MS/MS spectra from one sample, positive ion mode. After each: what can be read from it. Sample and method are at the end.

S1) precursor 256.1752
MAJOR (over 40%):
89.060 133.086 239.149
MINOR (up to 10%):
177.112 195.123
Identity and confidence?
Best structure, with high confidence: pentaethylene glycol, OCCOCCOCCOCCOCCO (C10H22O6, [M+NH4]+). Class: Organooxygen compounds. Observed at 1.0 min.
Peak assignments: 89.060 = C4H9O2+ (piece *CCOCCO); 133.086 = C6H13O3+ (piece *CCOCCOCCO); 177.112 = C8H17O4+ (piece *CCOCCOCCOCCO); 195.123 = C8H19O5+ (piece *OCCOCCOCCOCCO); 239.149 = C10H23O6+
Chance of each structure for C10H22O6 [M+NH4]+: pentaethylene glycol, OCCOCCOCCOCCOCCO 0.91; other 0.09

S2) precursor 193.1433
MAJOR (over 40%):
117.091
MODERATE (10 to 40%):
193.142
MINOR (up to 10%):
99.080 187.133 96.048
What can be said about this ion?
Ion C9H21O4+, likely [M+H]+ of C9H20O4; structure open. Observed at 1.8 min.
Peak assignments: 99.080 = C6H11O+; 117.091 = C6H13O2+; 193.142 = C9H21O4+ (precursor)

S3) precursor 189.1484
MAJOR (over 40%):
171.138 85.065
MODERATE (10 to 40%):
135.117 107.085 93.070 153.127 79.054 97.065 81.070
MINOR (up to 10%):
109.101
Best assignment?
Composition C10H21O3+; not identified further. Observed at 2.0 min.
Peak assignments: 79.054 = C6H7+; 81.070 = C6H9+; 85.065 = C5H9O+; 93.070 = C7H9+; 97.065 = C6H9O+; 107.085 = C8H11+; 109.101 = C8H13+; 135.117 = C10H15+; 153.127 = C10H17O+; 171.138 = C10H19O2+

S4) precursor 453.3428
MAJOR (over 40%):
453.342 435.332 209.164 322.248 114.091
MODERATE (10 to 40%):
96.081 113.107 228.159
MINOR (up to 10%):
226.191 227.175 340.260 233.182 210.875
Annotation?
Composition C24H45N4O4+; not identified further. Class: Lactams. Observed at 2.3 min.
Peak assignments: 96.081 = C6H10N+; 113.107 = C6H13N2+; 114.091 = C6H12NO+; 209.164 = C12H21N2O+; 226.191 = C12H24N3O+; 227.175 = C12H23N2O2+; 228.159 = C12H22NO3+; 322.248 = C18H32N3O2+; 435.332 = C24H43N4O3+; 453.342 = C24H45N4O4+ (precursor)

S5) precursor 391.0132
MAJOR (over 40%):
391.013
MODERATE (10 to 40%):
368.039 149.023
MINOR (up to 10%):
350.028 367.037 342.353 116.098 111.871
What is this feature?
No annotation. Observed at 2.3 min.

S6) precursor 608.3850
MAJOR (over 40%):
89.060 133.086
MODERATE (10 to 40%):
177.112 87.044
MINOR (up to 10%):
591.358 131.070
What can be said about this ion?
C26H54O14, [M+NH4]+: HO-PEG13-OH or an isomer (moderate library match). OCCOCCOCCOCCOCCOCCOCCOCCOCCOCCOCCOCCOCCO. Observed at 2.4 min.
Peak assignments: 87.044 = C4H7O2+; 89.060 = C4H9O2+; 133.086 = C6H13O3+; 177.112 = C8H17O4+

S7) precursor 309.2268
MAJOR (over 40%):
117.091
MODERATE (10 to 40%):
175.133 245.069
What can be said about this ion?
Ion C15H33O6+, likely [M+H]+ of C15H32O6; structure open. Class: Organooxygen compounds. Observed at 2.8 min.
Peak assignments: 117.091 = C6H13O2+; 175.133 = C9H19O3+
Chance of each structure for C15H32O6 [M+H]+: PPG (5), CC(O)COC(C)COC(C)COC(C)COC(C)CO 0.20; OCCCOCCCOCCCOCCCOCCCO 0.10; CC(O)COCC(C)OC(C)COCC(C)OC(C)CO 0.08; CC(O)COC(C)COCC(C)OCC(C)OCC(C)O 0.05; CC(O)COCC(C)OCC(C)OCC(C)OCC(C)O (in silico) 0.03; other 0.54

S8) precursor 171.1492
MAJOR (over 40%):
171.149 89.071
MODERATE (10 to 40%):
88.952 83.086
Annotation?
Ion C9H19N2O+, likely [M+H]+ of C9H18N2O; structure open. Observed at 2.8 min.
Peak assignments: 83.086 = C6H11+; 89.071 = C3H9N2O+; 171.149 = C9H19N2O+ (precursor)
Chance of each structure for C9H18N2O [M+H]+: 2-amino-N-cyclohexylpropanamide, CC(N)C(=O)NC1CCCCC1 0.08; 2-(methylamino)-N-(1-methylcyclopentyl)acetamide, CNCC(=O)NC1(C)CCCC1 0.04; 1-Cyclohexyl-3-ethylurea, CCNC(=O)NC1CCCCC1 0.04; other 0.84

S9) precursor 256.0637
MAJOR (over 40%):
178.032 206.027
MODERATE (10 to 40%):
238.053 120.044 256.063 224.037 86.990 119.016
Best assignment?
Ion C11H14NO4S+, likely [M+H]+ of C11H13NO4S; structure open. Observed at 2.9 min.
Peak assignments: 86.990 = C3H3OS+; 119.016 = C4H7O2S+; 120.044 = C7H6NO+; 178.032 = C9H8NOS+; 206.027 = C10H8NO2S+; 224.037 = C10H10NO3S+; 238.053 = C11H12NO3S+; 256.063 = C11H14NO4S+ (precursor)

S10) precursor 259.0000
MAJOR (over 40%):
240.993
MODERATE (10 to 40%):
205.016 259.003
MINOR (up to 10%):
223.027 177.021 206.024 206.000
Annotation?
No annotation. Observed at 3.0 min.

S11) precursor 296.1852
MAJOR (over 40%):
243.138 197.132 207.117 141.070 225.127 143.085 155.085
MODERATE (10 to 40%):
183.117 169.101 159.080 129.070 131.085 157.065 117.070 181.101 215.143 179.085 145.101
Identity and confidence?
Ion C16H26NO4+, likely [M+NH4]+ of C16H22O4; structure open. Observed at 3.4 min.
Peak assignments: 117.070 = C9H9+; 129.070 = C10H9+; 131.085 = C10H11+; 141.070 = C11H9+; 143.085 = C11H11+; 145.101 = C11H13+; 155.085 = C12H11+; 157.065 = C11H9O+; 159.080 = C11H11O+; 169.101 = C13H13+; 179.085 = C14H11+; 181.101 = C14H13+; 183.117 = C14H15+; 197.132 = C15H17+; 207.117 = C16H15+; 215.143 = C15H19O+; 225.127 = C16H17O+; 243.138 = C16H19O2+

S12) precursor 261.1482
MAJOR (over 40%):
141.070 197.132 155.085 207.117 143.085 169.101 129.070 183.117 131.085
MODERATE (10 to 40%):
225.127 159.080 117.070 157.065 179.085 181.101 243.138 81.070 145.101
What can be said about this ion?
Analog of 2,3-dihydroaromaticin (C=C1C(=O)OC2CC(C)C3CCC(=O)C3(C)CC12); mass difference +12.0000, +C. So [M+H]+ of C16H20O3. The link is tentative. Observed at 3.4 min.
Peak assignments: 117.070 = C9H9+; 129.070 = C10H9+; 131.085 = C10H11+; 141.070 = C11H9+; 143.085 = C11H11+; 145.101 = C11H13+; 155.085 = C12H11+; 157.065 = C11H9O+; 159.080 = C11H11O+; 169.101 = C13H13+; 181.101 = C14H13+; 183.117 = C14H15+; 197.132 = C15H17+; 207.117 = C16H15+; 225.127 = C16H17O+; 243.138 = C16H19O2+

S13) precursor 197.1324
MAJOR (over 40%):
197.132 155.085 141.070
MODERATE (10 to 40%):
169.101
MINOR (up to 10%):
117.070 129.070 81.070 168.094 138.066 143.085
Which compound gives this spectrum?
Composition C15H17+; not identified further. Observed at 3.4 min.
Peak assignments: 81.070 = C6H9+; 117.070 = C9H9+; 129.070 = C10H9+; 141.070 = C11H9+; 155.085 = C12H11+; 169.101 = C13H13+; 197.132 = C15H17+ (precursor)

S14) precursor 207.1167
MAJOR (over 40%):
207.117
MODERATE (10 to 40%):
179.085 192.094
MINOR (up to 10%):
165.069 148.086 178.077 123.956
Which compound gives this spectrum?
Composition C16H15+; not identified further. Observed at 3.4 min.
Peak assignments: 165.069 = C13H9+; 178.077 = C14H10+•; 179.085 = C14H11+; 192.094 = C15H12+•; 207.117 = C16H15+ (precursor)

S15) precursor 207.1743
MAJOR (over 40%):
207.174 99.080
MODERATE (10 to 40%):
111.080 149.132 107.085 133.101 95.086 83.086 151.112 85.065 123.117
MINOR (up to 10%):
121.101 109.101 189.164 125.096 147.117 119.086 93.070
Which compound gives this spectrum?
Ion C14H23O+, likely [M+H]+ of C14H22O; structure open. Observed at 3.5 min.
Peak assignments: 83.086 = C6H11+; 85.065 = C5H9O+; 93.070 = C7H9+; 95.086 = C7H11+; 99.080 = C6H11O+; 107.085 = C8H11+; 109.101 = C8H13+; 111.080 = C7H11O+; 119.086 = C9H11+; 121.101 = C9H13+; 123.117 = C9H15+; 125.096 = C8H13O+; 133.101 = C10H13+; 147.117 = C11H15+; 149.132 = C11H17+; 151.112 = C10H15O+; 189.164 = C14H21+; 207.174 = C14H23O+ (precursor)

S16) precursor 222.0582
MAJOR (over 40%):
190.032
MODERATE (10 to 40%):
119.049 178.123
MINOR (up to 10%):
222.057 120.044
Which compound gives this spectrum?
Ion C11H12NO2S+, likely [M+H]+ of C11H11NO2S; structure open. Observed at 3.5 min.
Peak assignments: 119.049 = C8H7O+; 190.032 = C10H8NOS+; 222.057 = C11H12NO2S+ (precursor)
Chance of each structure for C11H11NO2S [M+H]+: 2-[4-(methoxymethyl)-1,3-thiazol-2-yl]phenol, COCc1csc(-c2ccccc2O)n1 0.07; 4-[4-(methoxymethyl)-1,3-thiazol-2-yl]phenol, COCc1csc(-c2ccc(O)cc2)n1 0.06; other 0.87

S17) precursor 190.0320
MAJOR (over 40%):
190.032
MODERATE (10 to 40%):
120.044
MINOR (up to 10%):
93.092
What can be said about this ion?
Composition C10H8NOS+; not identified further. Possibly formed in the source. Observed at 3.5 min.
Peak assignments: 120.044 = C7H6NO+; 190.032 = C10H8NOS+ (precursor)

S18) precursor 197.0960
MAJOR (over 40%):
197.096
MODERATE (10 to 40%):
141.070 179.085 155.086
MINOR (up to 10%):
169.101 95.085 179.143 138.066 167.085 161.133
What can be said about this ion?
Ion C14H13O+, likely [M+H]+ of C14H12O; structure open. Observed at 3.6 min.
Peak assignments: 141.070 = C11H9+; 155.086 = C12H11+; 169.101 = C13H13+; 179.085 = C14H11+; 197.096 = C14H13O+ (precursor)
Chance of each structure for C14H12O [M+H]+: 1-Keto-1,2,3,4-tetrahydrophenanthrene, O=C1CCCc2c1ccc1ccccc21 0.12; 2,3-dihydro-1H-phenanthren-4-one, O=C1CCCc2ccc3ccccc3c21 0.06; other 0.82

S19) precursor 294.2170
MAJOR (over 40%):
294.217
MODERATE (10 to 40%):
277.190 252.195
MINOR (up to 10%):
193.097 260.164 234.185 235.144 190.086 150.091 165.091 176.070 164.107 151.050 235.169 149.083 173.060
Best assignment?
Ion C16H28N3O2+, likely [M+H]+ of C16H27N3O2; structure open. Observed at 3.7 min.
Peak assignments: 150.091 = C9H12NO+; 151.050 = C7H7N2O2+; 164.107 = C10H14NO+; 165.091 = C10H13O2+; 193.097 = C10H13N2O2+; 234.185 = C15H24NO+; 235.144 = C13H19N2O2+; 235.169 = C15H23O2+; 252.195 = C15H26NO2+; 277.190 = C16H25N2O2+; 294.217 = C16H28N3O2+ (precursor)

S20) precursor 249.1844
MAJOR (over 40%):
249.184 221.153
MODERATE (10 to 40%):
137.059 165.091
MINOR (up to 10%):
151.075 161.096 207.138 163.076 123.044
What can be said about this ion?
Composition C16H25O2+; not identified further. Observed at 3.7 min.
Peak assignments: 137.059 = C8H9O2+; 151.075 = C9H11O2+; 161.096 = C11H13O+; 163.076 = C10H11O2+; 165.091 = C10H13O2+; 207.138 = C13H19O2+; 221.153 = C14H21O2+; 249.184 = C16H25O2+ (precursor)

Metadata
Species: Pseudomonas
Acquired on: Q Exactive
Preparation in this study: Crude Pseudomonas extract fractionated by SPE (20-100%) and numbered chromatographic fractions; LC-MS/MS on a Q Exactive.
Run details: fraction: 10
Data set: Fractions Pseudomonas
Tags: Bioactivity guided fractionation
Accession: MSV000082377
